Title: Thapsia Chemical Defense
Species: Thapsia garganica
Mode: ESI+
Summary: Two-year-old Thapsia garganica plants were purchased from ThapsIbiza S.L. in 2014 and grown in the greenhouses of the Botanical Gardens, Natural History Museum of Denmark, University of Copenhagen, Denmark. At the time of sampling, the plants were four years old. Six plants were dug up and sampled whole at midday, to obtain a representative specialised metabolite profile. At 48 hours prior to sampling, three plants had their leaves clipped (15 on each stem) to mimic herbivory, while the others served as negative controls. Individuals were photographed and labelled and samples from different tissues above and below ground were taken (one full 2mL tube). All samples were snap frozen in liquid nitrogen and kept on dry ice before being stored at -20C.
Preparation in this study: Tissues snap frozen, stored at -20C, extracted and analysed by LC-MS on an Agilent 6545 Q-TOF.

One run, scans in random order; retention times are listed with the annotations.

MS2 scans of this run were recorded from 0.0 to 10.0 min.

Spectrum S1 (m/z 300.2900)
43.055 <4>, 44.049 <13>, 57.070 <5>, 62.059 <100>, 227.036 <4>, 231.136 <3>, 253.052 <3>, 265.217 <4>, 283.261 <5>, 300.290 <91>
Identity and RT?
[M+H]+, C18H37NO2, CCCCCCCCCCCCCCCC(=O)NCCO, Palmitoylethanolamide [level 2] Chain, branch and double-bond positions are not determined. Observed at 228 s.
Annotated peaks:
  300.290 = C18H38NO2+ precursor
  283.261 = C18H35O2+ (NH3 lost)
  62.059 = C2H8NO+
  57.070 = C4H9+
  44.049 = C2H6N+

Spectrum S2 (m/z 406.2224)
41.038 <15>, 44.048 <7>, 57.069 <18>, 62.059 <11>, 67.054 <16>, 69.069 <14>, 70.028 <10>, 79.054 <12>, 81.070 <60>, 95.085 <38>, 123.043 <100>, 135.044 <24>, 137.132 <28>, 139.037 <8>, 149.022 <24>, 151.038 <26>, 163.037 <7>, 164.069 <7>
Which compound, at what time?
Ion C22H32NO6+, likely [M+H]+ of C22H31NO6; structure open. Likely class: Prenol lipids. Observed at 111 s.
Annotated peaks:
  151.038 = C8H7O3+
  149.022 = C8H5O3+
  137.132 = C10H17+
  135.044 = C8H7O2+
  123.043 = C7H7O2+
  95.085 = C7H11+
  81.070 = C6H9+
  79.054 = C6H7+
  70.028 = C3H4NO+
  69.069 = C5H9+
  67.054 = C5H7+
  62.059 = C2H8NO+
  57.069 = C4H9+
  41.038 = C3H5+

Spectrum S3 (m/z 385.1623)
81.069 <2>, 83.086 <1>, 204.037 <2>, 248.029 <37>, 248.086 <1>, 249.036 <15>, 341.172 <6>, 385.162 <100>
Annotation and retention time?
Ion C20H26NaO6+, likely [M+Na]+ of C20H26O6; structure open. Observed at 132 s.
Annotated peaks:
  385.162 = C20H26NaO6+ precursor
  341.172 = C19H26NaO4+ (CO2 lost)
  249.036 = C10H10NaO6+ (C10H16 lost)
  248.029 = C10H9NaO6+•
  81.069 = C6H9+

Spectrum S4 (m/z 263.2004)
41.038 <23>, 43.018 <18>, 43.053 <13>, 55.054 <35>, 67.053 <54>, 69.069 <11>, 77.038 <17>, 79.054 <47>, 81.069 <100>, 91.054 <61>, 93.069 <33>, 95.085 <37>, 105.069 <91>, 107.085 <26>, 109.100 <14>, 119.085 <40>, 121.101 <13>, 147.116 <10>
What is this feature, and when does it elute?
Composition C17H27O2+; not identified further. Observed at 275 s.
Annotated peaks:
  147.116 = C11H15+ (C6H12O2 lost)
  121.101 = C9H13+ (C8H14O2 lost)
  119.085 = C9H11+ (C8H16O2 lost)
  109.100 = C8H13+ (C9H14O2 lost)
  107.085 = C8H11+ (C9H16O2 lost)
  105.069 = C8H9+ (C9H18O2 lost)
  95.085 = C7H11+ (C10H16O2 lost)
  93.069 = C7H9+ (C10H18O2 lost)
  91.054 = C7H7+ (C10H20O2 lost)
  81.069 = C6H9+ (C11H18O2 lost)
  79.054 = C6H7+ (C11H20O2 lost)
  77.038 = C6H5+ (C11H22O2 lost)
  69.069 = C5H9+ (C12H18O2 lost)
  67.053 = C5H7+ (C12H20O2 lost)
  55.054 = C4H7+
  43.053 = C3H7+
  43.018 = C2H3O+
  41.038 = C3H5+

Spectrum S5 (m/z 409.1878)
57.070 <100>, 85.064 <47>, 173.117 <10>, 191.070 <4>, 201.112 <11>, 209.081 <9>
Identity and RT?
Tentative composition C21H29O8+. Observed at 203 s.
Annotated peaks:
  209.081 = C11H13O4+
  201.112 = C10H17O4+
  191.070 = C11H11O3+
  173.117 = C9H17O3+
  85.064 = C5H9O+
  57.070 = C4H9+

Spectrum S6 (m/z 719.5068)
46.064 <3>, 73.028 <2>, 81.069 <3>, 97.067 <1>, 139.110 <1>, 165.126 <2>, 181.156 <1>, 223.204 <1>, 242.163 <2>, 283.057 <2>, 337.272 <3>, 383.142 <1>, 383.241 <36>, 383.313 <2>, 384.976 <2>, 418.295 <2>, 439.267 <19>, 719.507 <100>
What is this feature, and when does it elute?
Composition C40H72NaO9+; not identified further. Another ion of the same compound would help confirm this. Observed at 368 s.
Annotated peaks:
  719.507 = C40H72NaO9+ precursor
  165.126 = C11H17O+
  81.069 = C6H9+
  73.028 = C3H5O2+

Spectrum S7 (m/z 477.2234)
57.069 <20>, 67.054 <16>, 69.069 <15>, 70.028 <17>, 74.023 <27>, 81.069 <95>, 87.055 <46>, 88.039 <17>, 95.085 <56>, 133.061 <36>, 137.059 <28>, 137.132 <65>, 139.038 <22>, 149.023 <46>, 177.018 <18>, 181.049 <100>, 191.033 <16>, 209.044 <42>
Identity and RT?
Composition C24H33N2O8+; not identified further. Likely class: Carboxylic acids and derivatives. Observed at 105 s.
Annotated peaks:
  209.044 = C10H9O5+
  191.033 = C10H7O4+
  181.049 = C9H9O4+
  177.018 = C9H5O4+
  149.023 = C8H5O3+
  139.038 = C7H7O3+
  137.132 = C10H17+
  137.059 = C8H9O2+
  133.061 = C4H9N2O3+
  95.085 = C7H11+
  88.039 = C3H6NO2+
  87.055 = C3H7N2O+
  81.069 = C6H9+
  74.023 = C2H4NO2+
  70.028 = C3H4NO+
  69.069 = C5H9+
  67.054 = C5H7+
  57.069 = C4H9+

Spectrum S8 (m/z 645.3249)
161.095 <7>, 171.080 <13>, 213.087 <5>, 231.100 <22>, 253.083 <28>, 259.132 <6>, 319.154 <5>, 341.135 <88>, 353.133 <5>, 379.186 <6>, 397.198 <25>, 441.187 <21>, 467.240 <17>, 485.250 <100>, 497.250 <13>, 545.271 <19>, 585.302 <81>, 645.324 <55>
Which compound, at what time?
Ion C33H50NaO11+, likely [M+Na]+ of C33H50O11; structure open. Likely class: Carboxylic acids and derivatives. Observed at 272 s.
Ranked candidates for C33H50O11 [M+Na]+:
  CC=C(C)C(=O)OC1C(C)=C2C(C1OC(=O)CCCCCCC)C(C)(OC(C)=O)CC(OC(=O)CCC)C1(O)CC(O)OC21 (in silico): 6%
  CC=C(C)C(=O)OC1C(C)=C2C(C1OC(=O)CCCCCCC)C(C)(OC(C)=O)CC(OC(=O)CCC)C1(O)C(O)COC21 (in silico): 4%
  something else: 90%
Annotated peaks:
  645.324 = C33H50NaO11+ precursor
  497.250 = C27H38NaO7+ (C6H12O4 lost)
  467.240 = C26H36NaO6+ (C7H14O5 lost)
  441.187 = C23H30NaO7+
  379.186 = C22H28NaO4+
  353.133 = C19H22NaO5+
  319.154 = C18H23O5+
  259.132 = C16H19O3+
  253.083 = C14H14NaO3+
  231.100 = C14H15O3+
  213.087 = C12H14NaO2+
  171.080 = C12H11O+
  161.095 = C11H13O+

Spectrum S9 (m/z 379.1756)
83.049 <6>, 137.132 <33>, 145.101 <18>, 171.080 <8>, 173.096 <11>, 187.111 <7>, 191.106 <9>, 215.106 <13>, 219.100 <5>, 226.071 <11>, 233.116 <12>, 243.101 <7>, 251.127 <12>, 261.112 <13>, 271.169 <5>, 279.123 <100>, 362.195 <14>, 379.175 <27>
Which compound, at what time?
Ion C20H27O7+, likely [M+H]+ of C20H26O7; structure open. Observed at 119 s.
Annotated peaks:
  379.175 = C20H27O7+ precursor
  279.123 = C15H19O5+ (C5H8O2 lost)
  271.169 = C18H23O2+ (C2H4O5 lost)
  261.112 = C15H17O4+ (C5H10O3 lost)
  251.127 = C14H19O4+ (C6H8O3 lost)
  243.101 = C15H15O3+ (C5H12O4 lost)
  233.116 = C14H17O3+ (C6H10O4 lost)
  219.100 = C13H15O3+ (C7H12O4 lost)
  215.106 = C14H15O2+ (C6H12O5 lost)
  191.106 = C12H15O2+ (C8H12O5 lost)
  187.111 = C13H15O+ (C7H12O6 lost)
  173.096 = C12H13O+
  171.080 = C12H11O+
  145.101 = C11H13+
  137.132 = C10H17+
  83.049 = C5H7O+

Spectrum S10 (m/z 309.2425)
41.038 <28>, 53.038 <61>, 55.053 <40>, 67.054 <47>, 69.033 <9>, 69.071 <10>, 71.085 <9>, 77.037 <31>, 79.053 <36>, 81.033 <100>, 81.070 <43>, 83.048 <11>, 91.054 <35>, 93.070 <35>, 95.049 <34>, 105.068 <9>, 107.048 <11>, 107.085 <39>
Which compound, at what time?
Ion C19H33O3+, likely [M+H]+ of C19H32O3; structure open. Observed at 262 s.
Annotated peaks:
  107.085 = C8H11+
  95.049 = C6H7O+
  93.070 = C7H9+
  91.054 = C7H7+
  81.070 = C6H9+
  81.033 = C5H5O+
  79.053 = C6H7+
  77.037 = C6H5+
  71.085 = C5H11+
  69.033 = C4H5O+
  67.054 = C5H7+
  55.053 = C4H7+
  53.038 = C4H5+
  41.038 = C3H5+

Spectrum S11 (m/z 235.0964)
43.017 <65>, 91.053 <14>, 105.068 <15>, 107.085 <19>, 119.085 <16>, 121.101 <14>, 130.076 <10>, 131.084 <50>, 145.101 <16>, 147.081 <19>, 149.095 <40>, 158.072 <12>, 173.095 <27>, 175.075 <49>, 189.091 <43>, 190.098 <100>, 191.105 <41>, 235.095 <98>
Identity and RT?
Composition C13H15O4+; not identified further. Observed at 120 s.
Annotated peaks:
  235.095 = C13H15O4+ precursor
  191.105 = C12H15O2+ (CO2 lost)
  190.098 = C12H14O2+•
  189.091 = C12H13O2+ (CH2O2 lost)
  175.075 = C11H11O2+ (C2H4O2 lost)
  173.095 = C12H13O+ (CH2O3 lost)
  158.072 = C11H10O+•
  149.095 = C10H13O+ (C3H2O3 lost)
  147.081 = C10H11O+ (C3H4O3 lost)
  145.101 = C11H13+ (C2H2O4 lost)
  131.084 = C10H11+ (C3H4O4 lost)
  130.076 = C10H10+•
  121.101 = C9H13+ (C4H2O4 lost)
  119.085 = C9H11+ (C4H4O4 lost)
  107.085 = C8H11+ (C5H4O4 lost)
  105.068 = C8H9+ (C5H6O4 lost)
  91.053 = C7H7+ (C6H8O4 lost)
  43.017 = C2H3O+ (C11H12O3 lost)

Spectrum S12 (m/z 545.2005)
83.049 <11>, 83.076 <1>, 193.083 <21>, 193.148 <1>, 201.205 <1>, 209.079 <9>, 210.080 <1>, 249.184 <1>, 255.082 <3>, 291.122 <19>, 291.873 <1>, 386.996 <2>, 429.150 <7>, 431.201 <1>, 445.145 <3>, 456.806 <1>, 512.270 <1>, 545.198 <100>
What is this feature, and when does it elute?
Ion C26H34NaO11+, likely [M+Na]+ of C26H34O11; structure open. Likely class: Benzodioxoles. Observed at 161 s.
Ranked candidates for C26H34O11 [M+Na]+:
  CC=C(C)C(=O)OC(c1cc(OC)c2c(c1)OCO2)C(C)OC(=O)C(C)(O)C(C)OC(=O)C1(C)OC1C: 43%
  COc1cc(C(OC(=O)C(C)(O)C(C)OC(=O)C=C(C)C)C(C)OC(=O)C2(C)OC2C)cc2c1OCO2: 6%
  CC=C(C)C(=O)OC(C)C(C)(O)C(=O)OC(c1cc(OC)c2c(c1)OCO2)C(C)OC(=O)C1(C)OC1C: 5%
  something else: 46%
Annotated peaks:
  545.198 = C26H34NaO11+ precursor
  291.122 = C16H19O5+
  255.082 = C10H16NaO6+
  193.083 = C9H14NaO3+
  83.049 = C5H7O+

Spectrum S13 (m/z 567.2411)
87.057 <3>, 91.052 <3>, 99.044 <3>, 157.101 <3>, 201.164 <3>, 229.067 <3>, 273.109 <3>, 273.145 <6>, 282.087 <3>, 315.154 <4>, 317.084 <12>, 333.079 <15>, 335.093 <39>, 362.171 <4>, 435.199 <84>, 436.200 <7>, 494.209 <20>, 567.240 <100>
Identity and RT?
Ion C26H40NaO12+, likely [M+Na]+ of C26H40O12; structure open. Observed at 89 s.
Annotated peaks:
  567.240 = C26H40NaO12+ precursor
  494.209 = C23H35NaO10+•
  335.093 = C11H20NaO10+
  315.154 = C17H24NaO4+
  273.145 = C15H22NaO3+
  273.109 = C14H18NaO4+
  99.044 = C5H7O2+

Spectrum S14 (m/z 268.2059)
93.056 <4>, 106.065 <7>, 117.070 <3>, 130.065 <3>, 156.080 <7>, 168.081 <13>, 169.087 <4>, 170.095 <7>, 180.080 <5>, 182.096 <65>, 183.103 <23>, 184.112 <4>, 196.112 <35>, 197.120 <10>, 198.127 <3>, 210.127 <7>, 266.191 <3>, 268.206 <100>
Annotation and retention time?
Ion C19H26N+, likely [M+H]+ of C19H25N; structure open. Observed at 251 s.
Annotated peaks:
  268.206 = C19H26N+ precursor
  210.127 = C15H16N+ (C4H10 lost)
  198.127 = C14H16N+ (C5H10 lost)
  197.120 = C14H15N+•
  196.112 = C14H14N+ (C5H12 lost)
  183.103 = C13H13N+•
  182.096 = C13H12N+ (C6H14 lost)
  170.095 = C12H12N+ (C7H14 lost)
  168.081 = C12H10N+ (C7H16 lost)
  156.080 = C11H10N+ (C8H16 lost)
  130.065 = C9H8N+ (C10H18 lost)
  106.065 = C7H8N+ (C12H18 lost)

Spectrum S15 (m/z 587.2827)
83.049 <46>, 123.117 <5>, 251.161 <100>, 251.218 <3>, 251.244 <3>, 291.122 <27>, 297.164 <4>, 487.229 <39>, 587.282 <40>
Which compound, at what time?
Ion C30H44NaO10+, likely [M+Na]+ of C30H44O10; structure open. Observed at 283 s.
Annotated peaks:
  587.282 = C30H44NaO10+ precursor
  291.122 = C16H19O5+
  251.161 = C13H24NaO3+
  123.117 = C9H15+
  83.049 = C5H7O+

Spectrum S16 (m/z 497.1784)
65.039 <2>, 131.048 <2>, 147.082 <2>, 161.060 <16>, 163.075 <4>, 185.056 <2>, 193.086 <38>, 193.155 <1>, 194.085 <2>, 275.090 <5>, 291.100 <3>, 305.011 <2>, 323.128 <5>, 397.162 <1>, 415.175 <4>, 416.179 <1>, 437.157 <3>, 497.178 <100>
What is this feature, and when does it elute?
Ion C25H30NaO9+, likely [M+Na]+ of C25H30O9; structure open. Observed at 125 s.
Ranked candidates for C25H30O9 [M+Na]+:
  COc1cc(C(OC)C(COC(C)=O)Oc2ccc(C=CCOC(C)=O)cc2OC)ccc1O (in silico): 6%
  COCC=Cc1ccc(OC(COC(C)=O)C(OC(C)=O)c2ccc(O)c(OC)c2)c(OC)c1 (in silico): 3%
  COc1ccc(C(OC(C)=O)C(COC(C)=O)Oc2ccc(C(C)OC(C)=O)cc2)cc1OC: 3%
  something else: 88%
Annotated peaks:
  497.178 = C25H30NaO9+ precursor
  415.175 = C23H27O7+ (C2H3NaO2 lost)
  291.100 = C19H15O3+
  275.090 = C15H15O5+
  193.086 = C11H13O3+
  185.056 = C10H10NaO2+
  163.075 = C10H11O2+
  161.060 = C10H9O2+
  65.039 = C5H5+

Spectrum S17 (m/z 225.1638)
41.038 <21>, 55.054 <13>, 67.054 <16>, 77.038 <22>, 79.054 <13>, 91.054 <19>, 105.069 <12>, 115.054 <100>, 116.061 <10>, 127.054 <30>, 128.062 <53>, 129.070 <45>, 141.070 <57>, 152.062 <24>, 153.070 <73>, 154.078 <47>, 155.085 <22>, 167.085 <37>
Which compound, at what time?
Composition C17H21+; not identified further. Observed at 174 s.
Annotated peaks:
  167.085 = C13H11+ (C4H10 lost)
  155.085 = C12H11+ (C5H10 lost)
  154.078 = C12H10+•
  153.070 = C12H9+ (C5H12 lost)
  141.070 = C11H9+ (C6H12 lost)
  129.070 = C10H9+ (C7H12 lost)
  128.062 = C10H8+•
  127.054 = C10H7+ (C7H14 lost)
  116.061 = C9H8+•
  115.054 = C9H7+ (C8H14 lost)
  105.069 = C8H9+ (C9H12 lost)
  91.054 = C7H7+ (C10H14 lost)
  79.054 = C6H7+ (C11H14 lost)
  77.038 = C6H5+ (C11H16 lost)
  67.054 = C5H7+ (C12H14 lost)
  55.054 = C4H7+ (C13H14 lost)
  41.038 = C3H5+ (C14H16 lost)

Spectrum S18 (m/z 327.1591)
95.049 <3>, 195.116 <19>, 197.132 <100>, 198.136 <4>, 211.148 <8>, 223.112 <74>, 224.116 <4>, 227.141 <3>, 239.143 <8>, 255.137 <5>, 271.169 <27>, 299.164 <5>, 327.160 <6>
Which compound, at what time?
Tentative composition C20H23O4+. Observed at 147 s.
Annotated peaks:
  327.160 = C20H23O4+ precursor
  299.164 = C19H23O3+ (CO lost)
  271.169 = C18H23O2+ (C2O2 lost)
  255.137 = C17H19O2+ (C3H4O2 lost)
  239.143 = C17H19O+ (C3H4O3 lost)
  223.112 = C16H15O+ (C4H8O3 lost)
  211.148 = C16H19+ (C4H4O4 lost)
  197.132 = C15H17+ (C5H6O4 lost)
  195.116 = C15H15+ (C5H8O4 lost)

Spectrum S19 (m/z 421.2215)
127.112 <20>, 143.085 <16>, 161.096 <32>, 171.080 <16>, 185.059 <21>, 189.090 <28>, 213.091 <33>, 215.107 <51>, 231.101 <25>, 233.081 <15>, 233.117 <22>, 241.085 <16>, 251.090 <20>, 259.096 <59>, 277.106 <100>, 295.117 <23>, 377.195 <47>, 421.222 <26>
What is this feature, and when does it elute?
Tentative composition C23H33O7+. Observed at 205 s.
Annotated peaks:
  421.222 = C23H33O7+ precursor
  377.195 = C21H29O6+ (C2H4O lost)
  295.117 = C15H19O6+ (C8H14O lost)
  277.106 = C15H17O5+ (C8H16O2 lost)
  259.096 = C15H15O4+ (C8H18O3 lost)
  251.090 = C13H15O5+ (C10H18O2 lost)
  233.117 = C14H17O3+ (C9H16O4 lost)
  233.081 = C13H13O4+ (C10H20O3 lost)
  231.101 = C14H15O3+ (C9H18O4 lost)
  215.107 = C14H15O2+
  213.091 = C14H13O2+
  189.090 = C12H13O2+
  185.059 = C12H9O2+
  171.080 = C12H11O+
  161.096 = C11H13O+
  143.085 = C11H11+
  127.112 = C8H15O+

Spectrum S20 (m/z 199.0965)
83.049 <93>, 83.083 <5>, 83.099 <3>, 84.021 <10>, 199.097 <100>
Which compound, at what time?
Composition C10H15O4+; not identified further. Observed at 201 s.
Ranked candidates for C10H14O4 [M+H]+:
  COC(=O)C1C(O)=CC(=O)CC1(C)C: 12%
  something else: 88%
Annotated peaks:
  199.097 = C10H15O4+ precursor
  83.049 = C5H7O+ (C5H8O3 lost)

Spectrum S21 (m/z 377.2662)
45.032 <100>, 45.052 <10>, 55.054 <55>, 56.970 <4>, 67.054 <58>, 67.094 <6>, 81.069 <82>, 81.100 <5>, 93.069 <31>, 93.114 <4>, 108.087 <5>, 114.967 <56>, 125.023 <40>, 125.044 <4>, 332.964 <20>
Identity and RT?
Lipid MG 18:2 (C21H38O4, [M+Na]+); chains and positions are not fixed. Another ion of the same compound would help confirm this. Observed at 243 s.
Annotated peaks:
  125.023 = C6H5O3+
  93.069 = C7H9+
  81.069 = C6H9+
  67.054 = C5H7+
  55.054 = C4H7+
  45.032 = C2H5O+
